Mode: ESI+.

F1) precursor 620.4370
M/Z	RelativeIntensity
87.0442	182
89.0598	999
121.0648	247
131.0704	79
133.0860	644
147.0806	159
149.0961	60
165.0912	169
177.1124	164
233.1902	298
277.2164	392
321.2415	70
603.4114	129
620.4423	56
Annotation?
Level 3: related to the [M+NH4]+ ion of Nonoxynol-9, CCCCCCCCCc1ccc(OCCOCCOCCOCCOCCOCCOCCOCCOCCO)cc1, with -CH2 (-14.0157 Da). So [M+NH4]+ of C32H58O10. Most simply one CH2 fewer (demethylated form or lower homolog), position undetermined. The scaffold is a hypothesis. RT = 10.5 min.
Annotated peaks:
620.4423 C32H62NO10+ precursor
603.4114 C32H59O10+ (NH3 lost)
321.2415 C20H33O3+
277.2164 C18H29O2+
233.1902 C16H25O+
177.1124 C8H17O4+
165.0912 C10H13O2+
149.0961 C10H13O+
147.0806 C10H11O+
133.0860 C6H13O3+
131.0704 C6H11O3+
121.0648 C8H9O+
89.0598 C4H9O2+
87.0442 C4H7O2+

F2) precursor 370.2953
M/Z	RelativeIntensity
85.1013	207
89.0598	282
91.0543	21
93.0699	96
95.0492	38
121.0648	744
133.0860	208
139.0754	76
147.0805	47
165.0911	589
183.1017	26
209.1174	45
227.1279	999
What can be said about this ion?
C21H40NO4+; most likely C21H36O4 as [M+NH4]+. No structure assigned. RT = 10.8 min.
Annotated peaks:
227.1279 C12H19O4+
165.0911 C10H13O2+
147.0805 C10H11O+
139.0754 C8H11O2+
121.0648 C8H9O+
93.0699 C7H9+
85.1013 C6H13+
Chance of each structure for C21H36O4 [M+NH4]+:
CCCCCCC(C)(C)c1ccc(OCCOCCOCCO)cc1, p=0.29
none of these, p=0.71

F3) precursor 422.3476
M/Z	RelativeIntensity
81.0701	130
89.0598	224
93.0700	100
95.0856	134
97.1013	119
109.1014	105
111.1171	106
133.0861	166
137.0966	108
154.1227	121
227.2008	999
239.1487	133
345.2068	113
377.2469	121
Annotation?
Best ion formula, uncertain: C22H48NO6+. RT = 10.7 min.
Annotated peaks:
239.1487 C10H23O6+
227.2008 C14H27O2+
154.1227 C9H16NO+
137.0966 C9H13O+
111.1171 C8H15+
109.1014 C8H13+
97.1013 C7H13+
95.0856 C7H11+
93.0700 C7H9+
81.0701 C6H9+

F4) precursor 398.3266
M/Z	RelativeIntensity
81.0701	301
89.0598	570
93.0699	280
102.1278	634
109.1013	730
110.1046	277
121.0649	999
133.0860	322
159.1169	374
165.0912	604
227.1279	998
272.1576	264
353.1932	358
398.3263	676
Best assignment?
Composition C23H44NO4+; not identified further. RT = 10.8 min.
Annotated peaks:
398.3263 C23H44NO4+ precursor
227.1279 C12H19O4+
165.0912 C10H13O2+
159.1169 C12H15+
121.0649 C8H9O+
109.1013 C8H13+
93.0699 C7H9+
81.0701 C6H9+

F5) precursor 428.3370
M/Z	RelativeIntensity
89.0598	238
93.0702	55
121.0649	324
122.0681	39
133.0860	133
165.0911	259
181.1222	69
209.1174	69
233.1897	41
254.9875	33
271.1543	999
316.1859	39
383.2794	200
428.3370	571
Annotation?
C24H46NO5+; most likely C24H42O5 as [M+NH4]+. No structure assigned. Likely class: Benzene and substituted derivatives. RT = 10.5 min.
Annotated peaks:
428.3370 C24H46NO5+ precursor
383.2794 C22H39O5+ (C2H7N lost)
271.1543 C14H23O5+
233.1897 C16H25O+
209.1174 C12H17O3+
181.1222 C11H17O2+
165.0911 C10H13O2+
121.0649 C8H9O+
93.0702 C7H9+
Chance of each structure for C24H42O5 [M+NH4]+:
CCOCCOCCOCCOCCOc1ccc(C(C)(C)CC(C)(C)C)cc1, p=0.30
none of these, p=0.70

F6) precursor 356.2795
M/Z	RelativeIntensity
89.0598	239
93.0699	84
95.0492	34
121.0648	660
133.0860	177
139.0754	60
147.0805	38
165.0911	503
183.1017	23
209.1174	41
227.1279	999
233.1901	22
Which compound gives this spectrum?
Composition C20H38NO4+; not identified further. RT = 10.5 min.
Annotated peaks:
227.1279 C12H19O4+
165.0911 C10H13O2+
139.0754 C8H11O2+
121.0648 C8H9O+
93.0699 C7H9+

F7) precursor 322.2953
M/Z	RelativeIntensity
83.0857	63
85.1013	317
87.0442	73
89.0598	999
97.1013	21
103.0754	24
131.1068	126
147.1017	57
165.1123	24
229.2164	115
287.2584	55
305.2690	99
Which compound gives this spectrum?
C17H40NO4+; most likely C17H36O4 as [M+NH4]+. No structure assigned. RT = 10.7 min.
Annotated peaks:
305.2690 C17H37O4+ (NH3 lost)
287.2584 C17H35O3+ (H2O + NH3 lost)
229.2164 C14H29O2+ (C3H11NO2 lost)
147.1017 C7H15O3+
131.1068 C7H15O2+
87.0442 C4H7O2+
85.1013 C6H13+
83.0857 C6H11+
Chance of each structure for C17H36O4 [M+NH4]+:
CCCCCCCCCCOCCOCCOCC(C)O (in silico), p=0.16
none of these, p=0.84

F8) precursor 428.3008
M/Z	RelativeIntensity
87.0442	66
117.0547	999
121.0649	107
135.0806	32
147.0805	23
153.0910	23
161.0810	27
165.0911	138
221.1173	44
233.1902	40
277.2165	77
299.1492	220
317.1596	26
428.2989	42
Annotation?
C23H42NO6+; most likely C23H38O6 as [M+NH4]+. No structure assigned. Likely class: Benzene and substituted derivatives. RT = 10.9 min.
Annotated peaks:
428.2989 C23H42NO6+ precursor
299.1492 C15H23O6+
277.2165 C18H29O2+
233.1902 C16H25O+
221.1173 C13H17O3+
165.0911 C10H13O2+
121.0649 C8H9O+
117.0547 C5H9O3+
87.0442 C4H7O2+
Chance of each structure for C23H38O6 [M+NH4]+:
COC(=O)COCCOCCOCCOc1ccc(C(C)(C)CC(C)(C)C)cc1 (in silico), p=0.20
CCCCCCCCc1ccc(OCCOCCOCCOCC(=O)OC)cc1, p=0.04
none of these, p=0.76

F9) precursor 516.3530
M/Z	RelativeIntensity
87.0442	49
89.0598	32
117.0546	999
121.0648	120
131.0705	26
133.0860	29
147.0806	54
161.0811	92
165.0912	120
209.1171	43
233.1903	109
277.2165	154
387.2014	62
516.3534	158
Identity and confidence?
C27H50NO8+; most likely C27H46O8 as [M+NH4]+. No structure assigned. Likely class: Benzene and substituted derivatives. RT = 10.8 min.
Annotated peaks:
516.3534 C27H50NO8+ precursor
387.2014 C19H31O8+
277.2165 C18H29O2+
233.1903 C16H25O+
209.1171 C12H17O3+
165.0912 C10H13O2+
161.0811 C7H13O4+
147.0806 C10H11O+
121.0648 C8H9O+
117.0546 C5H9O3+
87.0442 C4H7O2+
Chance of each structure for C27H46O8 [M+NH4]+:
COC(=O)COCCOCCOCCOCCOCCOc1ccc(C(C)(C)CC(C)(C)C)cc1 (in silico), p=0.23
none of these, p=0.77

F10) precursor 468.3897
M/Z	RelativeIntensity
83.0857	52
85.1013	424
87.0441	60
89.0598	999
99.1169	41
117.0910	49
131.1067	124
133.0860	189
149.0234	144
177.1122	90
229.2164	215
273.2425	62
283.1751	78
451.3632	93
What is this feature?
C24H54NO7+; most likely C24H50O7 as [M+NH4]+. No structure assigned. Likely class: Organooxygen compounds. RT = 10.9 min.
Annotated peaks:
451.3632 C24H51O7+ (NH3 lost)
283.1751 C12H27O7+
229.2164 C14H29O2+
131.1067 C7H15O2+
117.0910 C6H13O2+
99.1169 C7H15+
87.0441 C4H7O2+
85.1013 C6H13+
83.0857 C6H11+

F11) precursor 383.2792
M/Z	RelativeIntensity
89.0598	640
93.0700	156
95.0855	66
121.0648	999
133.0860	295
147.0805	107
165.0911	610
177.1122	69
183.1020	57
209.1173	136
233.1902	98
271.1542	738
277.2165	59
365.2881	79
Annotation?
Composition C22H39O5+; not identified further. Possibly formed in the source. RT = 10.5 min.
Annotated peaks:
277.2165 C18H29O2+
271.1542 C14H23O5+
233.1902 C16H25O+
209.1173 C12H17O3+
183.1020 C10H15O3+
165.0911 C10H13O2+
147.0805 C10H11O+
121.0648 C8H9O+
95.0855 C7H11+
93.0700 C7H9+

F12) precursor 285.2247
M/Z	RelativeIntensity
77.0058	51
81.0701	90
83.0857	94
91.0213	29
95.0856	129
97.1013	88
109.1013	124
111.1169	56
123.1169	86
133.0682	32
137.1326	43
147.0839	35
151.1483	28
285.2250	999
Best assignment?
C17H33OS+; most likely C17H32OS as [M+H]+. No structure assigned. RT = 10.8 min.
Annotated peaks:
285.2250 C17H33OS+ precursor
151.1483 C11H19+
147.0839 C7H15OS+
137.1326 C10H17+
133.0682 C6H13OS+
123.1169 C9H15+
111.1169 C8H15+
109.1013 C8H13+
97.1013 C7H13+
95.0856 C7H11+
91.0213 C3H7OS+
83.0857 C6H11+
81.0701 C6H9+
77.0058 C2H5OS+

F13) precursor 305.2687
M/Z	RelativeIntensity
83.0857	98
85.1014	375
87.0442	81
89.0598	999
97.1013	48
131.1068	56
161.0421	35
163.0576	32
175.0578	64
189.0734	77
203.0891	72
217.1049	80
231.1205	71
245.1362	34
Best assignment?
C17H37O4+; most likely C17H36O4 as [M+H]+. No structure assigned. RT = 10.7 min.
Annotated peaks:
131.1068 C7H15O2+
97.1013 C7H13+
87.0442 C4H7O2+
85.1014 C6H13+
83.0857 C6H11+
Chance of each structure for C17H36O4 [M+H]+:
CCCCCCCCCCOCCOCCOCC(C)O (in silico), p=0.17
CCCCCCCCCCOCCOCCOCCCO (in silico), p=0.03
none of these, p=0.80

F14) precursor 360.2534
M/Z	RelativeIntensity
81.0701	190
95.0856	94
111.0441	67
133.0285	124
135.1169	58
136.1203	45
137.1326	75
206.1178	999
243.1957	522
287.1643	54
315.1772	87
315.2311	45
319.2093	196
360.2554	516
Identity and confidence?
Composition C22H34NO3+; not identified further. RT = 10.7 min.
Annotated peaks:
360.2554 C22H34NO3+ precursor
315.2311 C21H31O2+ (CH3NO lost)
287.1643 C18H23O3+ (C4H11N lost)
243.1957 C14H27O3+
206.1178 C12H16NO2+
137.1326 C10H17+
135.1169 C10H15+
133.0285 C8H5O2+
111.0441 C6H7O2+
95.0856 C7H11+
81.0701 C6H9+

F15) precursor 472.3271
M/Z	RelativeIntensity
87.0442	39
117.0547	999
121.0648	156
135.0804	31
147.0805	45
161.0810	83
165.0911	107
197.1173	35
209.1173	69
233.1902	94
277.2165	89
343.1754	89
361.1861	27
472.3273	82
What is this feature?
C25H46NO7+; most likely C25H42O7 as [M+NH4]+. No structure assigned. RT = 10.8 min.
Annotated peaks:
472.3273 C25H46NO7+ precursor
343.1754 C17H27O7+
277.2165 C18H29O2+
233.1902 C16H25O+
209.1173 C12H17O3+
165.0911 C10H13O2+
161.0810 C7H13O4+
147.0805 C10H11O+
121.0648 C8H9O+
117.0547 C5H9O3+
Chance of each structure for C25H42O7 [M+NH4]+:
COC(=O)COCCOCCOCCOCCOc1ccc(C(C)(C)CC(C)(C)C)cc1 (in silico), p=0.21
CCCCCCCCc1ccc(OCCOCCOCCOCCOCC(=O)OC)cc1, p=0.04
none of these, p=0.75

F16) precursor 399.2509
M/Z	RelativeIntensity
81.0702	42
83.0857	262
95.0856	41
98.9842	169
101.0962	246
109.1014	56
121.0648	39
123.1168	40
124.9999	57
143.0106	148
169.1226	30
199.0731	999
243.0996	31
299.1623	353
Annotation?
Level 3: C18H39O7P | [M+H]+ | Tri(butoxyethyl)phosphate or isomer | O(CCOCCCC)P(=O)(OCCOCCCC)OCCOCCCC. RT = 10.8 min.
Annotated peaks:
299.1623 C12H28O6P+
243.0996 C8H20O6P+
199.0731 C6H16O5P+
143.0106 C2H8O5P+
124.9999 C2H6O4P+
101.0962 C6H13O+
98.9842 H4O4P+
83.0857 C6H11+

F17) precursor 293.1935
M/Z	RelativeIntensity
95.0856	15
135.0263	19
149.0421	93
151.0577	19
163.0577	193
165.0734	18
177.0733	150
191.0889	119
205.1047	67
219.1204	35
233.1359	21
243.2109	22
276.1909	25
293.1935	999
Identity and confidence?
Composition C18H29OS+; not identified further. RT = 10.7 min.
Annotated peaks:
293.1935 C18H29OS+ precursor
276.1909 C18H28S+•
243.2109 C18H27+ (H2OS lost)
233.1359 C15H21S+ (C3H8O lost)
219.1204 C14H19S+ (C4H10O lost)
205.1047 C13H17S+ (C5H12O lost)
191.0889 C12H15S+
177.0733 C11H13S+
165.0734 C10H13S+
163.0577 C10H11S+
151.0577 C9H11S+
149.0421 C9H9S+
135.0263 C8H7S+
95.0856 C7H11+

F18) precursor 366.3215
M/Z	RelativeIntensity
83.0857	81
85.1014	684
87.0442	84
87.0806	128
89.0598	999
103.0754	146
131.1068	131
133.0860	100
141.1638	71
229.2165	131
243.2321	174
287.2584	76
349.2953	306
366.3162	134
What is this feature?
C19H44NO5+; most likely C19H40O5 as [M+NH4]+. No structure assigned. RT = 10.7 min.
Annotated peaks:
349.2953 C19H41O5+ (NH3 lost)
287.2584 C17H35O3+ (C2H9NO2 lost)
141.1638 C10H21+
131.1068 C7H15O2+
103.0754 C5H11O2+
87.0806 C5H11O+
87.0442 C4H7O2+
85.1014 C6H13+
83.0857 C6H11+

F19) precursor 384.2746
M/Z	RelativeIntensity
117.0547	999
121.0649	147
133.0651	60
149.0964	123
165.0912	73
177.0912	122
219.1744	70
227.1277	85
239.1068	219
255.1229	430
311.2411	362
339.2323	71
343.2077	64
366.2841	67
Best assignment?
C21H38NO5+; most likely C21H34O5 as [M+NH4]+. No structure assigned. RT = 10.9 min.
Annotated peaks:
255.1229 C13H19O5+
227.1277 C12H19O4+
219.1744 C15H23O+
177.0912 C11H13O2+
165.0912 C10H13O2+
149.0964 C10H13O+
133.0651 C9H9O+
121.0649 C8H9O+
117.0547 C5H9O3+
Chance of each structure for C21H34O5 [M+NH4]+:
COC(=O)COCCOCCOc1ccc(C(C)(C)CC(C)(C)C)cc1 (in silico), p=0.17
none of these, p=0.83

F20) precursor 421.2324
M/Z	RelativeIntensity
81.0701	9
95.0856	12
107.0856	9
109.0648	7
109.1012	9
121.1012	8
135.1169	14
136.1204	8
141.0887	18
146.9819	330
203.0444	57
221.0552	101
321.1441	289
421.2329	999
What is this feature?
C18H39NaO7P+; most likely C18H39O7P as [M+Na]+. No structure assigned. Likely class: Organic phosphoric acids and derivatives. RT = 10.5 min.
Annotated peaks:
421.2329 C18H39NaO7P+ precursor
321.1441 C12H27NaO6P+
221.0552 C6H15NaO5P+
203.0444 C6H13NaO4P+
146.9819 C2H5NaO4P+
141.0887 C6H14NaO2+
135.1169 C10H15+
Chance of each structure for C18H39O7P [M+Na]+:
Tri(butoxyethyl)phosphate, CCCCOCCOP(=O)(OCCOCCCC)OCCOCCCC, p=0.17
none of these, p=0.83

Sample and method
Source given for the study: environmental samples
Mass spectrometer: Q Exactive
Study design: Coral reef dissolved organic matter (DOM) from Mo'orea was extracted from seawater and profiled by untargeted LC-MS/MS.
Setting: coral reef, Mo'orea
Material: seawater DOM (PPL extract)
Method: Q Exactive LC-MS/MS, PPL extract
Dataset: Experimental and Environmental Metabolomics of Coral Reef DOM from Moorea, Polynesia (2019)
